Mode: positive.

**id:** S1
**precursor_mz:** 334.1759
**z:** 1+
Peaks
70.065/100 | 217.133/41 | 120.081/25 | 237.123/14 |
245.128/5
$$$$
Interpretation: Peaks explained: 217.133 C13H17N2O+, 120.081 C8H10N+, 70.065 C4H8N+. Tentative composition C17H24N3O4+. Observed at 2.7 min.

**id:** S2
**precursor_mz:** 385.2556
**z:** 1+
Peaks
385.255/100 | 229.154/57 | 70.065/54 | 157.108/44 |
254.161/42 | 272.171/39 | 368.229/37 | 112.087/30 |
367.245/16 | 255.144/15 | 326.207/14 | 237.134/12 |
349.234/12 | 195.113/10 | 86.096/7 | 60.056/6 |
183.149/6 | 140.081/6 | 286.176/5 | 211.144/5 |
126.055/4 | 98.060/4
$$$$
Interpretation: Assigned ions: 254.161 C11H20N5O2+, 229.154 C11H21N2O3+, 157.108 C6H13N4O+, 70.065 C4H8N+. The ion is C17H33N6O4+. Observed at 2.8 min.

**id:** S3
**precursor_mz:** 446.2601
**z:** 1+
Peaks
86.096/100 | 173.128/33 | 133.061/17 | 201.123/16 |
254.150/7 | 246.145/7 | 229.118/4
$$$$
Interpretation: Assigned ions: 173.128 C8H17N2O2+, 86.096 C5H12N+. Likely formula C19H35N5O7 ([M+H]+, ion C19H36N5O7+). Observed at 2.8 min.

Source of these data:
Organism listed for the study: Mammalia
Mass spectrometer: Q Exactive
Study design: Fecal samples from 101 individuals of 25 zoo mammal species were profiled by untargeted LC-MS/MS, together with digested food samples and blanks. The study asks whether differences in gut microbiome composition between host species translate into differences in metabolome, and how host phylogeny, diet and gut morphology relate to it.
Run details: extract: 50% methanol; material: in vitro digested food; method: LC-MS/MS, Q Exactive, DDA
Dataset: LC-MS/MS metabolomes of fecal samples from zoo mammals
